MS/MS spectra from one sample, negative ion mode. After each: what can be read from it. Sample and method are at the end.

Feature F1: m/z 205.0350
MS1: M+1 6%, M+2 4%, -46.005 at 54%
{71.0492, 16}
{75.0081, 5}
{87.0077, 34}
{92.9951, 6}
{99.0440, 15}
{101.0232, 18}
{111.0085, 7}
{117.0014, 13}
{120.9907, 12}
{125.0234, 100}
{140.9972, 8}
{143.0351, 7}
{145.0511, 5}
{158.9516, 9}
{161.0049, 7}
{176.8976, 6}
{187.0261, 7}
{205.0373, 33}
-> The ion is C7H9O7-. Class: Carboxylic acids and derivatives. (p = 1.00). Eluted at 3.4 min. CE 40.
Assigned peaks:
71.0492: C4H7O-
75.0081: C2H3O3-
87.0077: C3H3O3-
99.0440: C5H7O2-
101.0232: C4H5O3-
111.0085: C5H3O3- (C2H6O4 lost)
125.0234: C6H5O3- (CH4O4 lost)

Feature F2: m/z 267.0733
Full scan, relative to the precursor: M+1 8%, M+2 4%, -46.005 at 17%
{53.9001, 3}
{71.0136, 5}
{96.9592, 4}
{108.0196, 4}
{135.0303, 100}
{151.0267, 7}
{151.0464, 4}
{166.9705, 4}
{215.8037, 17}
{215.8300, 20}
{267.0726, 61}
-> The ion is C10H11N4O5-. Class: Purine nucleosides. (p = 1.00). Eluted at 3.8 min. CE 40.
Assigned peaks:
71.0136: C3H3O2-
135.0303: C5H3N4O-
267.0726: precursor

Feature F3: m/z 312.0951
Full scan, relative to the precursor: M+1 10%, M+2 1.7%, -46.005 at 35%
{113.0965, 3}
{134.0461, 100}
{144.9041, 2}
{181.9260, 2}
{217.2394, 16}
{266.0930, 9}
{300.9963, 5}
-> The ion is C11H14N5O6-. (p = 1.00). Eluted at 3.6 min. CE 40.

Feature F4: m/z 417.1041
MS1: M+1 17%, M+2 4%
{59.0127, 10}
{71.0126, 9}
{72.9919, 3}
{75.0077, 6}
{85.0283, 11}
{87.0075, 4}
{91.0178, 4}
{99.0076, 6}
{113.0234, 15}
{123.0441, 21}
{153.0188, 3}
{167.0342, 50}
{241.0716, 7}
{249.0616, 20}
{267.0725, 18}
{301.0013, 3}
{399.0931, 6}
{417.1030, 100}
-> The ion is C17H21O12-. (p = 1.00). Eluted at 5.1 min. CE 40.
Assigned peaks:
59.0127: C2H3O2-
71.0126: C3H3O2-
72.9919: C2HO3-
75.0077: C2H3O3-
85.0283: C4H5O2-
87.0075: C3H3O3-
99.0076: C4H3O3-
113.0234: C5H5O3-
123.0441: C7H7O2-
153.0188: C7H5O4-
167.0342: C8H7O4-
417.1030: precursor

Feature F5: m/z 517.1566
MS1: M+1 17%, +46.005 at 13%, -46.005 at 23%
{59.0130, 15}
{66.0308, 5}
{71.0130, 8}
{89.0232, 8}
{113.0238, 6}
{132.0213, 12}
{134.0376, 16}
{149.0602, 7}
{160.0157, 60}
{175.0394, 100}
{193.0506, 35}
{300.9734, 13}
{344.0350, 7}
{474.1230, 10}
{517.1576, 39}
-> The ion is C22H29O14-. (p = 1.00). Eluted at 5.0 min. CE 40.
Assigned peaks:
59.0130: C2H3O2-
71.0130: C3H3O2-
89.0232: C3H5O3-
113.0238: C5H5O3-
149.0602: C9H9O2-
175.0394: C10H7O3-
517.1576: precursor

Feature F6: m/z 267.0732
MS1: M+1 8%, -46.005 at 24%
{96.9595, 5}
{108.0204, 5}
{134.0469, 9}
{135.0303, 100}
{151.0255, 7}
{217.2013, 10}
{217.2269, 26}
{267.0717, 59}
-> The ion is C10H11N4O5-. (p = 0.99). Eluted at 3.6 min. CE 40.
Assigned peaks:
108.0204: C4H2N3O-
135.0303: C5H3N4O-
151.0255: C5H3N4O2-
267.0717: precursor

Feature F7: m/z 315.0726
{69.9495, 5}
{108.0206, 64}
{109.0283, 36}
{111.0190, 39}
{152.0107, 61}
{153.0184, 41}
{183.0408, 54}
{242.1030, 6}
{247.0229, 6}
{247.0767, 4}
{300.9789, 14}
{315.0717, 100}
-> The ion is C13H15O9-. Class: Organooxygen compounds. (p = 1.00). Eluted at 4.9 min. CE 40.
Assigned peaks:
108.0206: C6H4O2-•
109.0283: C6H5O2-
152.0107: C7H4O4-•
153.0184: C7H5O4-
247.0229: C12H7O6- (CH8O3 lost)
315.0717: precursor

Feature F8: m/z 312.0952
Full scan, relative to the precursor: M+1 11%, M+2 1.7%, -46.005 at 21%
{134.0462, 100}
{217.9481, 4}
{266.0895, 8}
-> The ion is C11H14N5O6-. (p = 0.99). Eluted at 3.4 min. CE 40.
Assigned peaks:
134.0462: C5H4N5-

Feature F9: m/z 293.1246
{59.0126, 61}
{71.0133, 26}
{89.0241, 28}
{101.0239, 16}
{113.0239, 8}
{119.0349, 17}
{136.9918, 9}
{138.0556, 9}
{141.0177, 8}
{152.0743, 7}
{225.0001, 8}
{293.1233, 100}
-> The ion is C12H21O8-. (p = 1.00). Eluted at 5.1 min. CE 40.
Assigned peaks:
59.0126: C2H3O2-
71.0133: C3H3O2-
89.0241: C3H5O3-
101.0239: C4H5O3-
113.0239: C5H5O3-
119.0349: C4H7O4-
141.0177: C6H5O4-
293.1233: precursor

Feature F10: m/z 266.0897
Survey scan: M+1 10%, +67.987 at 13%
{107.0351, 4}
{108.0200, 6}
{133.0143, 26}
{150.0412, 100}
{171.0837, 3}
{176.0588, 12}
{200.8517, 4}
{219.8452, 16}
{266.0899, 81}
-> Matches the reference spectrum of 2'-Deoxyguanosine. Formula C10H13N5O4, ion [M-H]-, structure N=c1nc(O)c2ncn(C3CC(O)C(CO)O3)c2[nH]1. Class: Nucleosides, nucleotides, and analogues > Purine nucleosides. Eluted at 4.2 min. CE 40.
Assigned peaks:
108.0200: C4H2N3O-
150.0412: C5H4N5O- (*n1cnc2c(O)nc(=N)[nH]c21)
176.0588: C9H8N2O2-•
266.0899: precursor

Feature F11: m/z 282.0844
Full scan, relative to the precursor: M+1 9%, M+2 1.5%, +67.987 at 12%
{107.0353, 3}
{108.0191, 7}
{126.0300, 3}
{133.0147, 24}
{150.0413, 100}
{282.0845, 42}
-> Level 2: Guanosine | C10H13N5O5 | [M-H]- | N=c1nc(O)c2ncn(C3OC(CO)C(O)C3O)c2[nH]1. (Nucleosides, nucleotides, and analogues / Purine nucleosides). Eluted at 3.9 min. CE 40.
Assigned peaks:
108.0191: C4H2N3O-
126.0300: C4H4N3O2-
150.0413: C5H4N5O- (*n1cnc2c(O)nc(=N)[nH]c21)
282.0845: precursor

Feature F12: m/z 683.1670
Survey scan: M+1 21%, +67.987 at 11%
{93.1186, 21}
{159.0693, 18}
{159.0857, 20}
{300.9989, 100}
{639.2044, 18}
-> Level 4: C26H27F3N8O11 | [M-H]-. Eluted at 4.0 min. CE 40.

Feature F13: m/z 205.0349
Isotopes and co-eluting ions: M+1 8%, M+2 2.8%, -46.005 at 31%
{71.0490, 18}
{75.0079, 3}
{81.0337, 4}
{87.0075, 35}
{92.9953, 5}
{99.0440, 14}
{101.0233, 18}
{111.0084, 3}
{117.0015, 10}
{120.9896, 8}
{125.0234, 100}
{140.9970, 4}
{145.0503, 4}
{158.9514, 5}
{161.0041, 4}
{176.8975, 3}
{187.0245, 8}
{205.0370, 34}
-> The ion is C7H9O7-. Class: Carboxylic acids and derivatives. (p = 1.00). Eluted at 3.6 min. CE 40.
Assigned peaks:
71.0490: C4H7O-
87.0075: C3H3O3-
99.0440: C5H7O2-
101.0233: C4H5O3-
125.0234: C6H5O3- (CH4O4 lost)
187.0245: C7H7O6- (H2O lost)

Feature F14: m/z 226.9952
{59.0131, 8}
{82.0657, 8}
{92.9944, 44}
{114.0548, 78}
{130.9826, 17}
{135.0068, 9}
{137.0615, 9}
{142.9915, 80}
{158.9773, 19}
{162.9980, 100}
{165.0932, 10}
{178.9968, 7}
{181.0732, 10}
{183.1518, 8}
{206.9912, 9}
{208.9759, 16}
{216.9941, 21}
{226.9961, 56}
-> The ion is C5H2F7O2-. (p = 0.97). Eluted at 5.1 min. CE 40.
Assigned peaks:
92.9944: C3F3-
142.9915: C4F5- (CH2F2O2 lost)
162.9980: C4HF6- (CHFO2 lost)
226.9961: precursor

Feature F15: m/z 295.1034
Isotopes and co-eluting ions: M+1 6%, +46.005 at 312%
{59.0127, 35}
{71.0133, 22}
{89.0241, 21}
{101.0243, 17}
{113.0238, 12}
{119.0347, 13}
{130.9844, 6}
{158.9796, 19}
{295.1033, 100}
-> The ion is C11H19O9-. (p = 1.00). Eluted at 4.0 min. CE 40.
Assigned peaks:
59.0127: C2H3O2-
71.0133: C3H3O2-
89.0241: C3H5O3-
101.0243: C4H5O3-
113.0238: C5H5O3-
119.0347: C4H7O4-
295.1033: precursor

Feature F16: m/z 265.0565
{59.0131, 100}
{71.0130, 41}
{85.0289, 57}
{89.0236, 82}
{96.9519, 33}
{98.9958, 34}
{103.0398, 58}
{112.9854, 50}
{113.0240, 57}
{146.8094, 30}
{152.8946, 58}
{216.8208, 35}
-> The ion is C9H13O9-. (p = 0.98). Eluted at 4.2 min. CE 40.
Assigned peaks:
59.0131: C2H3O2-
71.0130: C3H3O2-
85.0289: C4H5O2-
89.0236: C3H5O3-
103.0398: C4H7O3-
113.0240: C5H5O3-

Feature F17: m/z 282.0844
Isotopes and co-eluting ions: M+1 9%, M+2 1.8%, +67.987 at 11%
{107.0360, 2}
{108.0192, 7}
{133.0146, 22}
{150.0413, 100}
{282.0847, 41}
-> The ion is C10H12N5O5-. Class: Purine nucleosides. (p = 1.00). Eluted at 3.5 min. CE 40.
Assigned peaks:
108.0192: C4H2N3O-
150.0413: C5H4N5O-
282.0847: precursor

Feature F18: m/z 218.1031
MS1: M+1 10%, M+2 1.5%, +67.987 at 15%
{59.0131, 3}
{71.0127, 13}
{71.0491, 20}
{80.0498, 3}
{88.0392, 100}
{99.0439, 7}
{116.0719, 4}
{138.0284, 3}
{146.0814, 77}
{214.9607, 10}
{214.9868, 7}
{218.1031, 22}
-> Neutral formula C9H17NO5 ([M-H]-); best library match pantothenic acid, SMILES CC(C)(CO)C(O)C(=O)NCCC(=O)O. Class: Organic oxygen compounds / Organooxygen compounds. Eluted at 4.9 min. CE 40.
Assigned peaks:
59.0131: C2H3O2- acetate or sugar cross-ring ion
71.0127: C3H3O2-
71.0491: C4H7O- (*C(C)(C)CO)
88.0392: C3H6NO2-
99.0439: C5H7O2-
116.0719: C5H10NO2-
146.0814: C6H12NO3- (*NC(=O)C(O)C(C)(C)CO)
218.1031: precursor

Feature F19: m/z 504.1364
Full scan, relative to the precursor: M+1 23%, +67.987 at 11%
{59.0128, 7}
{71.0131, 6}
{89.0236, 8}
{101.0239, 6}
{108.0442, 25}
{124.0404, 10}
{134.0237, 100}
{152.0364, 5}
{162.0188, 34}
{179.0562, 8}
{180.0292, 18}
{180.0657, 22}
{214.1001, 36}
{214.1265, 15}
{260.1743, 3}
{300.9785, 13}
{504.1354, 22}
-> [M-H]- of C20H27NO14: DIBOA + O-Hex-Hex, O=C1C(OC2OC(CO)C(OC3OC(CO)C(O)C(O)C3O)C(O)C2O)Oc2ccccc2N1O, or an isomer much like it. (p = 0.93). Eluted at 5.0 min. CE 40.
Assigned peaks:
59.0128: C2H3O2-
71.0131: C3H3O2-
89.0236: C3H5O3-
101.0239: C4H5O3-
108.0442: C6H6NO-
124.0404: C6H6NO2-
134.0237: C7H4NO2-
180.0292: C8H6NO4-
180.0657: C9H10NO3-
504.1354: precursor
Candidates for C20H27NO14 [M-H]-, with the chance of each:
DIBOA + O-Hex-Hex, O=C1C(OC2OC(CO)C(OC3OC(CO)C(O)C(O)C3O)C(O)C2O)Oc2ccccc2N1O, p=13%
O=C1C(OC2OC(CO)C(O)C(OC3OC(CO)C(O)C(O)C3O)C2O)Oc2ccccc2N1O (in silico), p=6%
none of these, p=81%

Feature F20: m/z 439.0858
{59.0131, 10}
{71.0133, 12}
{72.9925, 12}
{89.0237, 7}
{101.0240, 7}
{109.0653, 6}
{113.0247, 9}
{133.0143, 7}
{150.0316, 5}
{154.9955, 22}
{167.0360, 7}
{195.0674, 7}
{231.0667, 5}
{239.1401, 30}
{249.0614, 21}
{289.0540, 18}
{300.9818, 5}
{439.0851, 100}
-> C17H20NaO12-; most likely C17H22O12 as [M+Na-2H]-. No structure assigned. This ion alone may not settle the call. (p = 0.92). Eluted at 5.1 min. CE 40.
Assigned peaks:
59.0131: C2H3O2-
71.0133: C3H3O2-
72.9925: C2HO3-
89.0237: C3H5O3-
101.0240: C4H5O3-
109.0653: C7H9O-
133.0143: C4H5O5-
150.0316: C8H6O3-•
154.9955: C4H4NaO5-
289.0540: C11H13O9-
439.0851: precursor

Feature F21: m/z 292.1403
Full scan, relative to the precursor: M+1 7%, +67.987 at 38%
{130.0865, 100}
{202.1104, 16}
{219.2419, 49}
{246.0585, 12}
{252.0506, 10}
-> The ion is C12H22NO7-. (p = 0.96). Eluted at 3.9 min. CE 40.
Assigned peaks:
130.0865: C6H12NO2-
Candidates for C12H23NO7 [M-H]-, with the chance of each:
Fructosyl isoleucine, CCC(C)C(NC1(CO)OC(CO)C(O)C1O)C(=O)O, p=12%
CC(C)CC(N)C(=O)OC1C(O)C(O)OC(CO)C1O, p=5%
Fructosyl leucine, CC(C)CC(NC1(CO)OC(CO)C(O)C1O)C(=O)O, p=4%
none of these, p=79%

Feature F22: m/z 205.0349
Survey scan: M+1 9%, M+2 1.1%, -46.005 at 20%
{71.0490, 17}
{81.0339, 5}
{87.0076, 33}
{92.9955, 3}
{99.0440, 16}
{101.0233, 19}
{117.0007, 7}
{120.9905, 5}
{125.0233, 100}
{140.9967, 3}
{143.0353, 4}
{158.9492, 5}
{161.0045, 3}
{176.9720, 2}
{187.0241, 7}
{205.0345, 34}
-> 2-methylcitrate, C7H10O7, [M-H]-, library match (level 2). SMILES CC(C(=O)O)C(O)(CC(=O)O)C(=O)O. Belongs to Organic acids and derivatives > Carboxylic acids and derivatives. Eluted at 3.7 min. CE 40.
Assigned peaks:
71.0490: C4H7O-
81.0339: C5H5O-
87.0076: C3H3O3-
99.0440: C5H7O2-
101.0233: C4H5O3-
125.0233: C6H5O3- (CH4O4 lost)
187.0241: C7H7O6- (H2O lost)
205.0345: precursor

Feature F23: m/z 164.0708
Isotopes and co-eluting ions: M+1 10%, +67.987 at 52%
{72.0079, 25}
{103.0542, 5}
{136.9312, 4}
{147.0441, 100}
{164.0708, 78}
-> [M-H]- of C9H11NO2: Phenylalanine, NC(Cc1ccccc1)C(=O)O. Class: Carboxylic acids and derivatives. (p = 0.97). Eluted at 4.9 min. CE 40.
Assigned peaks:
72.0079: C2H2NO2- (C7H8 lost)
103.0542: C8H7- (CH3NO2 lost)
147.0441: C9H7O2- (NH3 lost)
164.0708: precursor
Candidates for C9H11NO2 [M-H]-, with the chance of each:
Phenylalanine, NC(Cc1ccccc1)C(=O)O, p=97%
none of these, p=3%

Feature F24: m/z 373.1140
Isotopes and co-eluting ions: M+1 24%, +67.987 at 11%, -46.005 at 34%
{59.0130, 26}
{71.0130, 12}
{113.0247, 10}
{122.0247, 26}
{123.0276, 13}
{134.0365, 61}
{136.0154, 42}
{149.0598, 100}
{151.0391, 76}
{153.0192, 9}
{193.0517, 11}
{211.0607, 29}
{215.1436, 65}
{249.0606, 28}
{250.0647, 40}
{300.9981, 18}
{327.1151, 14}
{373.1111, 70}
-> The ion is C16H21O10-. (p = 1.00). Eluted at 4.8 min. CE 40.
Assigned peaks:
59.0130: C2H3O2-
71.0130: C3H3O2-
113.0247: C5H5O3-
134.0365: C8H6O2-•
136.0154: C7H4O3-•
149.0598: C9H9O2-
151.0391: C8H7O3-
153.0192: C7H5O4-
211.0607: C10H11O5-
249.0606: C9H13O8-
373.1111: precursor

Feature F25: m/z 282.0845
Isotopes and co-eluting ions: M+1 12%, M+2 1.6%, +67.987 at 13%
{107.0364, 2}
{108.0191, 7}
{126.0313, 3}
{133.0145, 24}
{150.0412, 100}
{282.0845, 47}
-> Neutral formula C10H13N5O5 ([M-H]-); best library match Guanosine, SMILES C(O)C1OC(n2cnc3c(O)nc(=N)[nH]c32)C(O)C1O. Eluted at 4.2 min. CE 40.
Assigned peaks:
107.0364: C4H3N4-
108.0191: C4H2N3O-
150.0412: C5H4N5O- (*n1cnc2c(O)nc(=N)[nH]c21)
282.0845: precursor

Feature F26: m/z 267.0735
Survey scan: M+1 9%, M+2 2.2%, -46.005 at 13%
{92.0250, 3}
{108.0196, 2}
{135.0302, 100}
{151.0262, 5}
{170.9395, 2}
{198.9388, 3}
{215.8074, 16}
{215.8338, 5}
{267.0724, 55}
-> The ion is C10H11N4O5-. Class: Purine nucleosides. (p = 1.00). Eluted at 3.9 min. CE 40.
Assigned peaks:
135.0302: C5H3N4O-
267.0724: precursor

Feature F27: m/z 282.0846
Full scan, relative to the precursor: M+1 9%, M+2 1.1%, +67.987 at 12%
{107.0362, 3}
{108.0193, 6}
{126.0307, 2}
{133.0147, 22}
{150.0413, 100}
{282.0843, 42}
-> Guanosine, C10H13N5O5, [M-H]-, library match (level 2). SMILES N=c1nc(O)c2ncn(C3OC(CO)C(O)C3O)c2[nH]1. Eluted at 3.7 min. CE 40.
Assigned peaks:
107.0362: C4H3N4-
108.0193: C4H2N3O-
126.0307: C4H4N3O2-
150.0413: C5H4N5O- (*n1cnc2c(O)nc(=N)[nH]c21)
282.0843: precursor

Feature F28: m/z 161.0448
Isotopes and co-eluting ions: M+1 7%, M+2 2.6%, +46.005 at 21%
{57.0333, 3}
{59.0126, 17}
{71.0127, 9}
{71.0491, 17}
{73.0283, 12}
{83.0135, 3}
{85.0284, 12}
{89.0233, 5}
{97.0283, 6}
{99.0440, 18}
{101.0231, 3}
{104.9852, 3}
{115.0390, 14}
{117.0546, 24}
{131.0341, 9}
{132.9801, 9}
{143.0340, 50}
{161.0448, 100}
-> The ion is C6H9O5-. Class: Fatty Acyls. (p = 1.00). Eluted at 3.7 min. CE 40.
Assigned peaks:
57.0333: C3H5O-
59.0126: C2H3O2-
71.0127: C3H3O2- (C3H6O3 lost)
71.0491: C4H7O- (C2H2O4 lost)
73.0283: C3H5O2- (C3H4O3 lost)
83.0135: C4H3O2- (C2H6O3 lost)
85.0284: C4H5O2- (C2H4O3 lost)
89.0233: C3H5O3- (C3H4O2 lost)
97.0283: C5H5O2- (CH2O2 + H2O lost)
99.0440: C5H7O2- (CH2O3 lost)
101.0231: C4H5O3- (C2H4O2 lost)
115.0390: C5H7O3- (CH2O2 lost)
117.0546: C5H9O3- (CO2 lost)
131.0341: C5H7O4- (CH2O lost)
143.0340: C6H7O4- (H2O lost)
161.0448: precursor

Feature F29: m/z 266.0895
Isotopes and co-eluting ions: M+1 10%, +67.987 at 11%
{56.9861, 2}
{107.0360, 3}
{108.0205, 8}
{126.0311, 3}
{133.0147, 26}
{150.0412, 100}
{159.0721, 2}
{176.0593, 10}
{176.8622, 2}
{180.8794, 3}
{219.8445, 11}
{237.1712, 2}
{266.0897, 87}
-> C10H13N5O4, seen as [M-H]-. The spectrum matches 2'-Deoxyguanosine, N=c1nc(O)c2ncn(C3CC(O)C(CO)O3)c2[nH]1 (MSI level 2). Eluted at 4.4 min. CE 40.
Assigned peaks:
107.0360: C4H3N4-
108.0205: C4H2N3O-
150.0412: C5H4N5O- (*n1cnc2c(O)nc(=N)[nH]c21)
266.0897: precursor

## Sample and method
Organism or sample type: Triticum aestivum
Instrument: Thermo Q Exactive HF-X Orbitrap
Material: grain
Extract: 80% methanol
Method: negative polarity, C18
Strain: Zhoumai 22
This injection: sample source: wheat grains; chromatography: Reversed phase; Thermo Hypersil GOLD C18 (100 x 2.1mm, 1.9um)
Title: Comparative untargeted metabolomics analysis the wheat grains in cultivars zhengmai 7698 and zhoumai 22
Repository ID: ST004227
